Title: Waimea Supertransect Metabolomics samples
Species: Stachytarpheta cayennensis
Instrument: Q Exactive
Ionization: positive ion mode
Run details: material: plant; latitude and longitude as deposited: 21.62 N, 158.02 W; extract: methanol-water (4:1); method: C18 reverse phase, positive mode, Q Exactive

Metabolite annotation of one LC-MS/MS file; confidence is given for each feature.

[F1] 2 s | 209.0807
93.0703 <8> C7H9+
105.0704 <4> C8H9+
107.0494 <7> C7H7O+
121.0649 <25> C8H9O+ (loss of C3H4O3)
131.0492 <21> C9H7O+ (loss of C2H6O3)
133.0651 <5> C9H9O+ (loss of C2H4O3)
134.0365 <5>
135.0441 <18> C8H7O2+ (loss of C3H6O2)
149.0596 <91> C9H9O2+ (loss of C2H4O2)
159.0440 <15> C10H7O2+ (loss of CH6O2)
177.0545 <100> C10H9O3+ (loss of CH4O)
191.0702 <17> C11H11O3+ (loss of H2O)
195.0652 <46> C10H11O4+ (loss of CH2)
209.0806 <27> C11H13O4+ (precursor)
Annotation?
Composition C11H13O4+; not identified further. (p = 1.00)

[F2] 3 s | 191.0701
79.0549 <4> C6H7+
95.0494 <4> C6H7O+ (loss of C5H4O2)
103.0546 <7> C8H7+ (loss of C3H4O3)
119.0857 <7> C9H11+ (loss of C2O3)
131.0491 <18> C9H7O+ (loss of C2H4O2)
135.0805 <5> C9H11O+ (loss of C2O2)
159.0439 <100> C10H7O2+ (loss of CH4O)
191.0701 <68> C11H11O3+ (precursor)
What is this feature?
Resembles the [M+H-H2O]+ spectrum of Sinapyl alcohol (COc1cc(C=CCO)cc(OC)c1O, m/z 193.0859); the precursor differs by -H2. Ion formula C11H11O3+. The link is tentative. May be an in-source fragment of F1.

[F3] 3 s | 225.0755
91.0547 <7> C7H7+
95.0495 <8> C6H7O+
111.9685 <9>
119.0496 <8> C8H7O+
123.0443 <20> C7H7O2+
133.0280 <8> C8H5O2+ (loss of C3H8O3)
137.0597 <17> C8H9O2+ (loss of C3H4O3)
147.0440 <37> C9H7O2+ (loss of C2H6O3)
149.0596 <21> C9H9O2+ (loss of C2H4O3)
151.0390 <42> C8H7O3+ (loss of C3H6O2)
165.0544 <32> C9H9O3+ (loss of C2H4O2)
175.0389 <24> C10H7O3+ (loss of CH6O2)
193.0496 <96> C10H9O4+ (loss of CH4O)
211.0600 <100> C10H11O5+ (loss of CH2)
Identity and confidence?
Composition C11H13O5+; not identified further. (p = 1.00)

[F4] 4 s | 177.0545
91.0546 <17> C7H7+ (loss of C3H2O3)
93.0703 <34> C7H9+ (loss of C3O3)
95.0495 <5> C6H7O+ (loss of C4H2O2)
105.0701 <4> C8H9+ (loss of C2O3)
117.0700 <4>
121.0649 <26> C8H9O+ (loss of C2O2)
131.0490 <5> C9H7O+ (loss of CH2O2)
149.0597 <100> C9H9O2+ (loss of CO)
177.0544 <43> C10H9O3+ (precursor)
Which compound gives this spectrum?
Composition C10H9O3+; not identified further. Likely class: Benzofurans. (p = 1.00)

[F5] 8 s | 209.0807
91.0546 <5> C7H7+
93.0703 <9> C7H9+
105.0703 <4> C8H9+
107.0494 <7> C7H7O+
121.0649 <28> C8H9O+ (loss of C3H4O3)
131.0491 <24> C9H7O+ (loss of C2H6O3)
134.0361 <5>
135.0440 <19> C8H7O2+ (loss of C3H6O2)
149.0596 <89> C9H9O2+ (loss of C2H4O2)
159.0439 <15> C10H7O2+ (loss of CH6O2)
177.0545 <100> C10H9O3+ (loss of CH4O)
191.0701 <17> C11H11O3+ (loss of H2O)
195.0651 <45> C10H11O4+ (loss of CH2)
209.0805 <24> C11H13O4+ (precursor)
Annotation?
Composition C11H13O4+; not identified further. (p = 1.00)

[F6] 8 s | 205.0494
91.0547 <16> C7H7+
119.0493 <20> C8H7O+ (loss of C3H2O3)
147.0439 <100> C9H7O2+ (loss of C2H2O2)
151.0752 <6>
165.0544 <29>
175.0388 <69> C10H7O3+ (loss of CH2O)
179.0695 <6>
193.0494 <74>
What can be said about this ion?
Composition C11H9O4+; not identified further. (p = 0.98)

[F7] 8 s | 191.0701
79.0547 <4> C6H7+
95.0494 <5> C6H7O+ (loss of C5H4O2)
103.0544 <8> C8H7+ (loss of C3H4O3)
107.0859 <5> C8H11+ (loss of C3O3)
119.0856 <7> C9H11+ (loss of C2O3)
131.0491 <20> C9H7O+ (loss of C2H4O2)
135.0803 <5> C9H11O+ (loss of C2O2)
159.0439 <100> C10H7O2+ (loss of CH4O)
163.0753 <5> C10H11O2+ (loss of CO)
191.0700 <70> C11H11O3+ (precursor)
What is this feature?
Composition C11H11O3+; not identified further. (p = 1.00)

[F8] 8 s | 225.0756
109.0649 <9> C7H9O+
111.9687 <11>
119.0495 <8> C8H7O+
123.0442 <19> C7H7O2+
133.0285 <11> C8H5O2+ (loss of C3H8O3)
137.0598 <20> C8H9O2+ (loss of C3H4O3)
147.0440 <30> C9H7O2+ (loss of C2H6O3)
149.0596 <23> C9H9O2+ (loss of C2H4O3)
151.0390 <46> C8H7O3+ (loss of C3H6O2)
165.0544 <35> C9H9O3+ (loss of C2H4O2)
175.0390 <28> C10H7O3+ (loss of CH6O2)
193.0495 <99> C10H9O4+ (loss of CH4O)
211.0599 <100> C10H11O5+ (loss of CH2)
225.0746 <10> C11H13O5+ (precursor)
Best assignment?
Composition C11H13O5+; not identified further. (p = 1.00)

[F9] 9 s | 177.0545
85.0765 <6>
91.0547 <14> C7H7+ (loss of C3H2O3)
93.0703 <33> C7H9+ (loss of C3O3)
95.0496 <5> C6H7O+ (loss of C4H2O2)
107.0494 <4> C7H7O+ (loss of C3H2O2)
117.0700 <4>
121.0649 <26> C8H9O+ (loss of C2O2)
131.0490 <4> C9H7O+ (loss of CH2O2)
149.0596 <100> C9H9O2+ (loss of CO)
177.0545 <41> C10H9O3+ (precursor)
Best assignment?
Composition C10H9O3+; not identified further. Likely class: Benzofurans. (p = 1.00)

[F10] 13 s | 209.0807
93.0703 <8> C7H9+
105.0703 <4> C8H9+
107.0493 <8> C7H7O+
121.0649 <27> C8H9O+ (loss of C3H4O3)
131.0491 <22> C9H7O+ (loss of C2H6O3)
134.0362 <5>
135.0440 <19> C8H7O2+ (loss of C3H6O2)
149.0596 <89> C9H9O2+ (loss of C2H4O2)
159.0439 <15> C10H7O2+ (loss of CH6O2)
177.0545 <100> C10H9O3+ (loss of CH4O)
191.0701 <16> C11H11O3+ (loss of H2O)
195.0651 <47> C10H11O4+ (loss of CH2)
209.0806 <27> C11H13O4+ (precursor)
What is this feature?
Composition C11H13O4+; not identified further. (p = 1.00)

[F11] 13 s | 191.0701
79.0548 <5> C6H7+
91.0546 <5> C7H7+
95.0496 <6> C6H7O+ (loss of C5H4O2)
103.0546 <9> C8H7+ (loss of C3H4O3)
107.0856 <5> C8H11+ (loss of C3O3)
119.0855 <8> C9H11+ (loss of C2O3)
131.0491 <20> C9H7O+ (loss of C2H4O2)
135.0804 <6> C9H11O+ (loss of C2O2)
159.0439 <100> C10H7O2+ (loss of CH4O)
163.0754 <5> C10H11O2+ (loss of CO)
191.0700 <70> C11H11O3+ (precursor)
What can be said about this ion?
Composition C11H11O3+; not identified further. (p = 1.00)

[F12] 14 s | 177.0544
85.0765 <8>
91.0546 <12> C7H7+ (loss of C3H2O3)
93.0703 <32> C7H9+ (loss of C3O3)
95.0496 <4> C6H7O+ (loss of C4H2O2)
105.0699 <4> C8H9+ (loss of C2O3)
107.0491 <4> C7H7O+ (loss of C3H2O2)
117.0700 <5>
121.0648 <27> C8H9O+ (loss of C2O2)
131.0489 <5> C9H7O+ (loss of CH2O2)
149.0596 <100> C9H9O2+ (loss of CO)
177.0543 <39> C10H9O3+ (precursor)
Best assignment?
Composition C10H9O3+; not identified further. (p = 1.00)

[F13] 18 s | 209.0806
91.0546 <5> C7H7+
93.0703 <14> C7H9+
107.0493 <7> C7H7O+
121.0648 <27> C8H9O+ (loss of C3H4O3)
131.0491 <19> C9H7O+ (loss of C2H6O3)
135.0439 <15> C8H7O2+ (loss of C3H6O2)
149.0596 <100> C9H9O2+ (loss of C2H4O2)
159.0439 <20> C10H7O2+ (loss of CH6O2)
177.0544 <100> C10H9O3+ (loss of CH4O)
185.9275 <6>
191.0700 <27> C11H11O3+ (loss of H2O)
195.0650 <40> C10H11O4+ (loss of CH2)
203.9379 <4>
209.0806 <27> C11H13O4+ (precursor)
Best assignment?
Composition C11H13O4+; not identified further. (p = 1.00)

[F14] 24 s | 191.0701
103.0545 <6> C8H7+ (loss of C3H4O3)
119.0856 <7> C9H11+ (loss of C2O3)
131.0491 <20> C9H7O+ (loss of C2H4O2)
159.0439 <100> C10H7O2+ (loss of CH4O)
191.0700 <71> C11H11O3+ (precursor)
Which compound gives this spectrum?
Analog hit: Sinapyl alcohol | COc1cc(C=CCO)cc(OC)c1O | [M+H-H2O]+ | delta -2.0157 | -H2. That gives C11H11O3+. The formula is firmer than the structure.

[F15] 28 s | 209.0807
91.0546 <5> C7H7+
93.0703 <16> C7H9+
107.0494 <6> C7H7O+
121.0649 <28> C8H9O+ (loss of C3H4O3)
131.0491 <18> C9H7O+ (loss of C2H6O3)
135.0440 <13> C8H7O2+ (loss of C3H6O2)
149.0596 <100> C9H9O2+ (loss of C2H4O2)
159.0439 <18> C10H7O2+ (loss of CH6O2)
177.0545 <92> C10H9O3+ (loss of CH4O)
191.0701 <22> C11H11O3+ (loss of H2O)
195.0651 <35> C10H11O4+ (loss of CH2)
209.0808 <25> C11H13O4+ (precursor)
What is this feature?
Composition C11H13O4+; not identified further. (p = 1.00)

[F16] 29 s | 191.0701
95.0495 <4> C6H7O+ (loss of C5H4O2)
103.0545 <6> C8H7+ (loss of C3H4O3)
119.0856 <7> C9H11+ (loss of C2O3)
131.0491 <21> C9H7O+ (loss of C2H4O2)
159.0439 <100> C10H7O2+ (loss of CH4O)
191.0700 <72> C11H11O3+ (precursor)
Which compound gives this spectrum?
Level 3: related to the [M+H-H2O]+ ion of Sinapyl alcohol, COc1cc(C=CCO)cc(OC)c1O, with -H2 (-2.0157 Da). That gives C11H11O3+. Treat the relationship as a lead only. May be an in-source fragment of F15.

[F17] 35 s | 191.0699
103.0545 <5> C8H7+ (loss of C3H4O3)
119.0857 <7> C9H11+ (loss of C2O3)
131.0491 <20> C9H7O+ (loss of C2H4O2)
159.0439 <100> C10H7O2+ (loss of CH4O)
191.0701 <74> C11H11O3+ (precursor)
Identity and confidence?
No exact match. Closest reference: Sinapyl alcohol, COc1cc(C=CCO)cc(OC)c1O ([M+H-H2O]+ 193.0859), shifted by -2.0157 (-H2). Ion formula C11H11O3+. Treat the relationship as a lead only.

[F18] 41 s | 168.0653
81.0340 <16> C5H5O+ (loss of C3H5NO2)
84.0449 <3> C4H6NO+ (loss of C4H4O2)
85.0288 <7> C4H5O2+ (loss of C4H5NO)
94.0655 <3> C6H8N+ (loss of C2H2O3)
98.0604 <6> C5H8NO+ (loss of C3H2O2)
99.0444 <12> C5H7O2+ (loss of C3H3NO)
108.0446 <3> C6H6NO+ (loss of C2H4O2)
109.0286 <27> C6H5O2+ (loss of C2H5NO)
122.0601 <10> C7H8NO+ (loss of CH2O2)
124.0393 <5> C6H6NO2+ (loss of C2H4O)
126.0550 <12> C6H8NO2+ (loss of C2H2O)
127.0389 <56> C6H7O3+ (loss of C2H3N)
150.0548 <22> C8H8NO2+ (loss of H2O)
168.0652 <100> C8H10NO3+ (precursor)
What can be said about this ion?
Composition C8H10NO3+; not identified further. (p = 0.99)

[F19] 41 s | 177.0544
79.0547 <4> C6H7+ (loss of C4H2O3)
91.0546 <18> C7H7+ (loss of C3H2O3)
93.0703 <51> C7H9+ (loss of C3O3)
95.0495 <8> C6H7O+ (loss of C4H2O2)
103.0544 <5> C8H7+ (loss of C2H2O3)
105.0702 <15> C8H9+ (loss of C2O3)
118.0865 <4>
121.0649 <30> C8H9O+ (loss of C2O2)
131.0492 <5> C9H7O+ (loss of CH2O2)
149.0596 <100> C9H9O2+ (loss of CO)
153.9366 <4>
159.0436 <8> C10H7O2+ (loss of H2O)
177.0543 <59> C10H9O3+ (precursor)
Annotation?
Composition C10H9O3+; not identified further. (p = 1.00)

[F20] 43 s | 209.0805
91.0546 <6> C7H7+
93.0703 <14> C7H9+
107.0493 <6> C7H7O+
121.0648 <29> C8H9O+ (loss of C3H4O3)
131.0491 <17> C9H7O+ (loss of C2H6O3)
135.0440 <15> C8H7O2+ (loss of C3H6O2)
149.0596 <100> C9H9O2+ (loss of C2H4O2)
159.0439 <18> C10H7O2+ (loss of CH6O2)
177.0545 <97> C10H9O3+ (loss of CH4O)
191.0700 <21> C11H11O3+ (loss of H2O)
195.0650 <38> C10H11O4+ (loss of CH2)
209.0807 <24> C11H13O4+ (precursor)
Identity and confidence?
Composition C11H13O4+; not identified further. (p = 1.00)

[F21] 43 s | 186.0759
85.0289 <6> C4H5O2+
100.0397 <13> C4H6NO2+ (loss of C4H6O2)
124.0393 <12> C6H6NO2+ (loss of C2H6O2)
126.0553 <7> C6H8NO2+ (loss of C2H4O2)
128.0703 <6> C6H10NO2+ (loss of C2H2O2)
138.0548 <7> C7H8NO2+ (loss of CH4O2)
140.0705 <11> C7H10NO2+ (loss of CH2O2)
142.0497 <8> C6H8NO3+ (loss of C2H4O)
142.0861 <15> C7H12NO2+ (loss of CO2)
144.0654 <56> C6H10NO3+ (loss of C2H2O)
156.0653 <6> C7H10NO3+ (loss of CH2O)
158.0809 <11> C7H12NO3+ (loss of CO)
168.0653 <18> C8H10NO3+ (loss of H2O)
186.0759 <100> C8H12NO4+ (precursor)
Annotation?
Composition C8H12NO4+; not identified further. (p = 0.99)

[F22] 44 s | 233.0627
84.9603 <2>
86.0968 <2>
145.1008 <3>
159.1175 <2>
173.0596 <2>
183.0269 <8>
201.0368 <37> C6H10NaO6+ (loss of CH4O)
215.0525 <11> C7H12NaO6+ (loss of H2O)
215.0715 <2>
233.0628 <100> C7H14NaO7+ (precursor)
Which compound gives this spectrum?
Composition C7H14NaO7+; not identified further. This ion alone may not settle the call. (p = 0.95)

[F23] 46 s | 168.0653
81.0340 <27> C5H5O+ (loss of C3H5NO2)
84.9602 <17>
85.0289 <8> C4H5O2+ (loss of C4H5NO)
98.0604 <8> C5H8NO+ (loss of C3H2O2)
99.0444 <18> C5H7O2+ (loss of C3H3NO)
108.0445 <4> C6H6NO+ (loss of C2H4O2)
109.0286 <37> C6H5O2+ (loss of C2H5NO)
122.0602 <14> C7H8NO+ (loss of CH2O2)
124.0394 <4> C6H6NO2+ (loss of C2H4O)
126.0550 <20> C6H8NO2+ (loss of C2H2O)
127.0390 <74> C6H7O3+ (loss of C2H3N)
144.9974 <8>
150.0548 <39> C8H8NO2+ (loss of H2O)
168.0653 <100> C8H10NO3+ (precursor)
Best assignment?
Composition C8H10NO3+; not identified further. (p = 0.99)

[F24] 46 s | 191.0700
95.0495 <4> C6H7O+ (loss of C5H4O2)
103.0545 <5> C8H7+ (loss of C3H4O3)
119.0856 <7> C9H11+ (loss of C2O3)
128.9507 <7>
131.0491 <20> C9H7O+ (loss of C2H4O2)
159.0438 <100> C10H7O2+ (loss of CH4O)
191.0700 <74> C11H11O3+ (precursor)
Identity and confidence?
Composition C11H11O3+; not identified further. (p = 1.00)

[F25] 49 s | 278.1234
85.0289 <24> C4H5O2+
87.0446 <60> C4H7O2+
98.0603 <39> C5H8NO+
116.0707 <34> C5H10NO2+
117.0547 <60> C5H9O3+
118.0501 <43> C4H8NO3+
130.0862 <61> C6H12NO2+
132.0655 <30> C5H10NO3+
158.0811 <26> C7H12NO3+
186.0758 <36> C8H12NO4+ (loss of C3H8O3)
204.0864 <100> C8H14NO5+ (loss of C3H6O2)
218.1019 <56> C9H16NO5+ (loss of C2H4O2)
232.1176 <96> C10H18NO5+ (loss of CH2O2)
278.1230 <87> C11H20NO7+ (precursor)
Which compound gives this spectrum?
Ion C11H20NO7+, likely [M+H]+ of C11H19NO7; structure open. (p = 0.99)

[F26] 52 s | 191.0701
95.0495 <4> C6H7O+ (loss of C5H4O2)
103.0545 <6> C8H7+ (loss of C3H4O3)
119.0856 <7> C9H11+ (loss of C2O3)
131.0490 <21> C9H7O+ (loss of C2H4O2)
159.0438 <100> C10H7O2+ (loss of CH4O)
191.0699 <75> C11H11O3+ (precursor)
Which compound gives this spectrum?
Composition C11H11O3+; not identified further. (p = 1.00)

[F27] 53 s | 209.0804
88.9689 <6>
91.0547 <6> C7H7+
93.0703 <15> C7H9+
107.0494 <7> C7H7O+
121.0649 <26> C8H9O+ (loss of C3H4O3)
128.9508 <21>
131.0492 <19> C9H7O+ (loss of C2H6O3)
135.0441 <16> C8H7O2+ (loss of C3H6O2)
149.0596 <100> C9H9O2+ (loss of C2H4O2)
159.0439 <15> C10H7O2+ (loss of CH6O2)
177.0545 <93> C10H9O3+ (loss of CH4O)
191.0700 <18> C11H11O3+ (loss of H2O)
195.0651 <37> C10H11O4+ (loss of CH2)
209.0804 <23> C11H13O4+ (precursor)
What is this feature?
Composition C11H13O4+; not identified further. (p = 1.00)

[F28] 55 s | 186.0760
82.0656 <7> C5H8N+
84.9602 <25>
85.0287 <6> C4H5O2+
96.0446 <8> C5H6NO+ (loss of C3H6O3)
110.0604 <17> C6H8NO+ (loss of C2H4O3)
114.0550 <7> C5H8NO2+ (loss of C3H4O2)
122.0600 <9> C7H8NO+ (loss of CH2O2 + H2O)
126.0551 <18> C6H8NO2+ (loss of C2H4O2)
128.9507 <9>
140.0699 <10> C7H10NO2+ (loss of CH2O2)
144.0655 <22> C6H10NO3+ (loss of C2H2O)
156.0654 <37> C7H10NO3+ (loss of CH2O)
168.0655 <100> C8H10NO3+ (loss of H2O)
186.0759 <63> C8H12NO4+ (precursor)
Annotation?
Composition C8H12NO4+; not identified further. (p = 0.98)

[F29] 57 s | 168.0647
81.0340 <20> C5H5O+ (loss of C3H5NO2)
84.9602 <35>
85.0288 <9> C4H5O2+ (loss of C4H5NO)
85.9636 <8>
98.0605 <6> C5H8NO+ (loss of C3H2O2)
99.0444 <15> C5H7O2+ (loss of C3H3NO)
108.0448 <5> C6H6NO+ (loss of C2H4O2)
109.0287 <32> C6H5O2+ (loss of C2H5NO)
122.0602 <11> C7H8NO+ (loss of CH2O2)
124.0392 <5> C6H6NO2+ (loss of C2H4O)
126.0551 <16> C6H8NO2+ (loss of C2H2O)
127.0390 <68> C6H7O3+ (loss of C2H3N)
150.0548 <20> C8H8NO2+ (loss of H2O)
168.0652 <100> C8H10NO3+ (precursor)
Identity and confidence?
Composition C8H10NO3+; not identified further. (p = 0.99)

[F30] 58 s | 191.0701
95.0495 <4> C6H7O+ (loss of C5H4O2)
103.0545 <6> C8H7+ (loss of C3H4O3)
119.0856 <7> C9H11+ (loss of C2O3)
131.0491 <20> C9H7O+ (loss of C2H4O2)
159.0438 <100> C10H7O2+ (loss of CH4O)
191.0700 <74> C11H11O3+ (precursor)
Which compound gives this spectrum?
Composition C11H11O3+; not identified further. (p = 1.00)

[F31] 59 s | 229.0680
130.9662 <3>
142.0859 <3>
169.0469 <8> C6H10NaO4+ (loss of C2H4O2)
197.0419 <46> C7H10NaO5+ (loss of CH4O)
201.0065 <2>
211.0576 <12> C8H12NaO5+ (loss of H2O)
229.0680 <100> C8H14NaO6+ (precursor)
What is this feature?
Ion C8H14NaO6+, likely [M+Na]+ of C8H14O6; structure open. (p = 0.96)

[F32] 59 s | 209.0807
84.9603 <5>
91.0547 <5> C7H7+
93.0703 <14> C7H9+
107.0495 <6> C7H7O+
121.0649 <25> C8H9O+ (loss of C3H4O3)
131.0491 <15> C9H7O+ (loss of C2H6O3)
135.0440 <14> C8H7O2+ (loss of C3H6O2)
149.0596 <100> C9H9O2+ (loss of C2H4O2)
159.0439 <15> C10H7O2+ (loss of CH6O2)
177.0545 <91> C10H9O3+ (loss of CH4O)
191.0701 <16> C11H11O3+ (loss of H2O)
195.0651 <35> C10H11O4+ (loss of CH2)
209.0810 <21> C11H13O4+ (precursor)
Best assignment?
Composition C11H13O4+; not identified further. (p = 1.00)

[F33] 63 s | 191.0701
95.0495 <4> C6H7O+ (loss of C5H4O2)
103.0544 <5> C8H7+ (loss of C3H4O3)
119.0856 <7> C9H11+ (loss of C2O3)
131.0490 <20> C9H7O+ (loss of C2H4O2)
159.0438 <100> C10H7O2+ (loss of CH4O)
191.0699 <72> C11H11O3+ (precursor)
What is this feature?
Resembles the [M+H-H2O]+ spectrum of Sinapyl alcohol (COc1cc(C=CCO)cc(OC)c1O, m/z 193.0859); the precursor differs by -H2. That gives C11H11O3+. Treat the relationship as a lead only.
